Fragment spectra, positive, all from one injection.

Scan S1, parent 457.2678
>20%: 215.140 [C10H19N2O3+] / 342.204 [C16H28N3O5+ loss of C5H9NO2] / 116.070 / 457.264 [C21H37N4O7+ precursor] / 243.138 [C16H19O2+]
5-20%: 86.095 / 213.124 [C10H17N2O3+] / 120.080 [C8H10N+] / 455.230 / 216.145 / 343.207 / 217.118 [C9H17N2O4+] / 147.116 [C11H15+] / 455.768
-> C21H37N4O7+; most likely C21H36N4O7 as [M+H]+. No structure assigned. Confidence 0.94. RT 2.8 min.
Structure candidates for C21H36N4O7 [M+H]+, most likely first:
  CC(C)CC(NC(=O)C(N)CCC(=O)O)C(=O)NC(C(=O)N1CCCC1C(=O)O)C(C)C (in silico), p=7%
  CCC(C)C(NC(=O)C(N)CCC(=O)O)C(=O)NC(C(=O)N1CCCC1C(=O)O)C(C)C (in silico), p=6%
  not listed, p=87%

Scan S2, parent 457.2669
>20%: 215.140 [C10H19N2O3+] / 342.204 / 457.262 [C21H37N4O7+ precursor] / 243.136 [C11H19N2O4+] / 116.070 [C5H10NO2+] / 217.122 [C14H17O2+] / 86.096 [C5H12N+] / 455.239
5-20%: 120.082 [C8H10N+] / 324.193 [C16H26N3O4+ loss of C5H11NO3] / 228.134 [C10H18N3O3+] / 147.115 / 343.202 [C20H27N2O3+ loss of CH10N2O4] / 213.123 [C10H17N2O3+]
-> C21H37N4O7+; most likely C21H36N4O7 as [M+H]+. No structure assigned. Class: Carboxylic acids and derivatives. Confidence 0.95. RT 2.8 min.
Structure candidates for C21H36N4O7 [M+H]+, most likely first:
  CC(C)CC(NC(=O)C(N)CCC(=O)O)C(=O)NC(C(=O)N1CCCC1C(=O)O)C(C)C (in silico), p=7%
  CCC(C)C(NC(=O)C(N)CCC(=O)O)C(=O)NC(C(=O)N1CCCC1C(=O)O)C(C)C (in silico), p=6%
  not listed, p=87%

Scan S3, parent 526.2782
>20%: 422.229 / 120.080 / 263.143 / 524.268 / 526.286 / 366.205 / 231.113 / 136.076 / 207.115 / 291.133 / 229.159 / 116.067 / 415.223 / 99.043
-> No confident match or formula. RT 2.9 min.

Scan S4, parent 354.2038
>20%: 116.071 [C5H10NO2+] / 211.145 [C11H19N2O2+ loss of C6H9NO3] / 239.141 [C12H19N2O3+ loss of C5H9NO2] / 126.055 [C6H8NO2+] / 354.205 [C17H28N3O5+ precursor] / 86.096 [C5H12N+]
5-20%: 98.060 [C5H8NO+] / 212.150 / 120.081 [C8H10N+] / 352.224 / 129.105 / 352.160 / 308.188 / 239.113
-> C17H28N3O5+; most likely C17H27N3O5 as [M+H]+. No structure assigned. Confidence 0.94. RT 2.9 min.
Structure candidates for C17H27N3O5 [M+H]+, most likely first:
  CCC(C)C(NC(=O)C1CCCN1C=O)C(=O)N1CCCC1C(=O)O (in silico), p=12%
  CC(C)CC(NC(=O)C1CCCN1C=O)C(=O)N1CCCC1C(=O)O (in silico), p=6%
  not listed, p=82%

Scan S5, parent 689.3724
>20%: 689.372 / 245.078 / 344.148 / 570.313 [C26H44N5O9+ loss of C4H9NO3] / 457.232
5-20%: 217.084 [C9H9N6O+] / 199.072 / 571.315 / 181.062 [C8H9N2O3+] / 199.181 [C11H23N2O+] / 246.084 / 671.359 [C30H51N6O11+ loss of H2O] / 345.148 / 326.135 [C14H20N3O6+]
-> C30H53N6O12+; most likely C30H52N6O12 as [M+H]+. No structure assigned. Confidence 0.92. RT 2.9 min.

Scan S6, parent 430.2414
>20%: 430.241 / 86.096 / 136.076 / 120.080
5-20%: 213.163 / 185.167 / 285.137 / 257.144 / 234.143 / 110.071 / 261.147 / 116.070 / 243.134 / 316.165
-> No annotation. RT 2.9 min.

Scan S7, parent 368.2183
>20%: 140.070 [C7H10NO2+] / 253.154 [C13H21N2O3+ loss of C5H9NO2] / 173.130 / 86.095 / 120.081 [C8H10N+] / 225.159 [C12H21N2O2+ loss of C6H9NO3] / 112.076 [C6H10NO+] / 116.070 [C5H10NO2+] / 201.125 [C9H17N2O3+ loss of C9H13NO2] / 368.221 [C18H30N3O5+ precursor]
5-20%: 235.110 [C12H15N2O3+ loss of C6H15NO2] / 366.207 / 254.152 / 136.076 [C8H10NO+]
-> C18H30N3O5+; most likely C18H29N3O5 as [M+H]+. No structure assigned. Confidence 0.96. RT 3.0 min.
Structure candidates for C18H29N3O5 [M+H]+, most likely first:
  CCC(C)C(NC(=O)C1CCCN1C(C)=O)C(=O)N1CCCC1C(=O)O (in silico), p=9%
  CC(=O)N1CCCC1C(=O)NC(CC(C)C)C(=O)N1CCCC1C(=O)O (in silico), p=8%
  not listed, p=83%

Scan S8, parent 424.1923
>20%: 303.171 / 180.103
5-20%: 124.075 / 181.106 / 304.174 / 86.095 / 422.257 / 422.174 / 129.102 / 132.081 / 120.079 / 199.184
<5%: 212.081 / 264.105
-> Not annotated. RT 3.3 min.

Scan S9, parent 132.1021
>20%: 132.102 [C6H14NO2+ precursor] / 86.096 [C5H12N+ loss of CH2O2]
5-20%: 113.961 / 88.100
<5%: 87.092
-> C6H14NO2+; most likely C6H13NO2 as [M+H]+. No structure assigned. Confidence 0.98. RT 3.4 min.
Structure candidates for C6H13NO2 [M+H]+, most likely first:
  Isoleucine, CCC(C)C(N)C(=O)O, p=27%
  Leucine, CC(C)CC(N)C(=O)O, p=4%
  not listed, p=69%

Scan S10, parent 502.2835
>20%: 466.264 [C25H40NO5S+ loss of 2 H2O] / 126.022 [C2H8NO3S+] / 448.251 [C25H38NO4S+ loss of 3 H2O] / 484.272 [C25H42NO6S+ loss of H2O] / 467.265 / 323.238 [C23H31O+ loss of C2H13NO6S]
5-20%: 341.248 [C23H33O2+ loss of C2H11NO5S] / 120.081 [C8H10N+] / 281.226 / 299.238 [C21H31O+] / 199.150 [C15H19+] / 86.095 / 324.244 / 185.132 [C14H17+]
-> C25H44NO7S+; most likely C25H43NO7S as [M+H]+. No structure assigned. Class: Steroids and steroid derivatives. Confidence 0.96. RT 3.5 min.
Structure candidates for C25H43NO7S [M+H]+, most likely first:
  CC(CC(=O)NCCS(=O)(=O)O)C1CCC2C3C(O)C(O)C4CC(O)CCC4(C)C3CCC12C (in silico), p=14%
  CC(CC(=O)NCCS(=O)(=O)O)C1CCC2C3C(O)CC4CC(O)CCC4(C)C3CC(O)C12C, p=6%
  not listed, p=80%

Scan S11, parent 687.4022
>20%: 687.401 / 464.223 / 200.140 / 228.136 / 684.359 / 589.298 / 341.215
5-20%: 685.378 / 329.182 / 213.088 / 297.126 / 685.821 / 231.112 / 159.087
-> Unknown. RT 3.5 min.

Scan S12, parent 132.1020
>20%: 86.096 [C5H12N+ loss of CH2O2] / 132.102 [C6H14NO2+ precursor]
5-20%: 113.965
<5%: 87.092
-> C6H14NO2+; most likely C6H13NO2 as [M+H]+. No structure assigned. Confidence 0.95. RT 3.5 min.
Structure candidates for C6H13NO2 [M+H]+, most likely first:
  Isoleucine, CCC(C)C(N)C(=O)O, p=27%
  Leucine, CC(C)CC(N)C(=O)O, p=5%
  not listed, p=68%

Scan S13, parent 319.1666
>20%: 166.087 [C9H12NO2+ loss of C8H11NO2] / 319.167 [C17H23N2O4+ precursor] / 148.077 [C9H10NO+ loss of C8H13NO3] / 301.156 [C17H21N2O3+ loss of H2O] / 194.081 [C10H12NO3+ loss of C7H11NO] / 273.160 [C16H21N2O2+ loss of CH2O2]
5-20%: 291.169 [C16H23N2O3+ loss of CO] / 124.075 [C7H10NO+ loss of C10H13NO3] / 302.164 [C17H22N2O3+•] / 317.210 / 149.079 / 134.060 [C8H8NO+ loss of C9H15NO3] / 302.104 / 259.146 [C15H19N2O2+ loss of C2H4O2]
-> C17H23N2O4+; most likely C17H22N2O4 as [M+H]+. No structure assigned. Confidence 0.92. RT 3.6 min.

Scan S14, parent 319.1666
>20%: 319.167 [C17H23N2O4+ precursor] / 166.087 [C9H12NO2+ loss of C8H11NO2] / 148.076 [C9H10NO+ loss of C8H13NO3] / 301.157 [C17H21N2O3+ loss of H2O] / 194.083 [C10H12NO3+ loss of C7H11NO] / 273.162 [C16H21N2O2+ loss of CH2O2]
5-20%: 291.172 [C16H23N2O3+ loss of CO] / 302.163 / 167.089 / 134.060 [C8H8NO+ loss of C9H15NO3] / 135.065 [C5H11O4+ loss of C12H12N2] / 176.070 [C10H10NO2+ loss of C7H13NO2] / 136.077 [C8H10NO+ loss of C9H13NO3] / 259.155
-> C17H23N2O4+; most likely C17H22N2O4 as [M+H]+. No structure assigned. Confidence 0.94. RT 3.7 min.

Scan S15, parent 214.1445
>20%: 214.143 [C11H20NO3+ precursor] / 116.070 [C5H10NO2+ loss of C6H10O]
5-20%: 99.078 / 207.171 / 196.133 [C11H18NO2+ loss of H2O] / 168.142 / 202.140 / 86.096 [C5H12N+ loss of C6H8O3] / 192.130 / 155.057 / 144.054 / 129.067 / 193.087
<5%: 145.050
-> C11H20NO3+; most likely C11H19NO3 as [M+H]+. No structure assigned. Confidence 0.94. RT 3.7 min.
Structure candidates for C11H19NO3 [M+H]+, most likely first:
  1-hexanoylpyrrolidine-2-carboxylic acid, CCCCCC(=O)N1CCCC1C(=O)O, p=29%
  not listed, p=71%

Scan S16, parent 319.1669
>20%: 166.087 [C9H12NO2+ loss of C8H11NO2] / 148.076 [C9H10NO+ loss of C8H13NO3] / 194.082 [C10H12NO3+ loss of C7H11NO] / 319.166 [C17H23N2O4+ precursor] / 301.155 [C17H21N2O3+ loss of H2O]
5-20%: 195.086 / 176.073 / 149.080 / 291.169 [C16H23N2O3+ loss of CO] / 273.163 / 124.074 / 302.176 / 134.058 / 259.145 [C15H19N2O2+ loss of C2H4O2]
-> C17H23N2O4+; most likely C17H22N2O4 as [M+H]+. No structure assigned. Confidence 0.91. RT 3.8 min.

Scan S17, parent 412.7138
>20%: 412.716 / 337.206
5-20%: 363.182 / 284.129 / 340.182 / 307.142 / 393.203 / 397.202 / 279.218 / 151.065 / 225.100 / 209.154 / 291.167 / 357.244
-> No annotation. RT 3.9 min.

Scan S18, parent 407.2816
>20%: 389.270 [C24H37O4+ loss of H2O] / 407.283 [C24H39O5+ precursor] / 353.250 [C24H33O2+ loss of 3 H2O] / 371.258 [C24H35O3+ loss of 2 H2O]
5-20%: 390.274 / 157.102 [C12H13+] / 283.242 [C21H31+ loss of C3H8O5] / 179.110 / 405.240 / 372.266 [C24H36O3+•] / 169.089 / 329.255 / 201.171 / 135.116 [C10H15+]
-> The ion is C24H39O5+. Confidence 0.99. RT 4.2 min.

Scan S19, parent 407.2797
>20%: 371.261 [C24H35O3+ loss of 2 H2O] / 353.248 [C24H33O2+ loss of 3 H2O] / 389.271 [C24H37O4+ loss of H2O] / 405.264 / 387.252
5-20%: 354.249 / 369.245 / 270.201 / 211.150 [C16H19+ loss of C8H20O5] / 180.103 / 199.148 [C15H19+] / 207.140 [C13H19O2+] / 133.101 [C10H13+] / 351.234
-> The ion is C24H39O5+. Confidence 1.00. RT 4.5 min.

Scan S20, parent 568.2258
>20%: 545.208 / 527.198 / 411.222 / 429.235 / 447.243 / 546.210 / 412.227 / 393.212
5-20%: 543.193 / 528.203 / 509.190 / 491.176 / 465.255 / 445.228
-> Not annotated. RT 4.6 min.

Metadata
Organism: Mus musculus
Acquired on: maXis
Preparation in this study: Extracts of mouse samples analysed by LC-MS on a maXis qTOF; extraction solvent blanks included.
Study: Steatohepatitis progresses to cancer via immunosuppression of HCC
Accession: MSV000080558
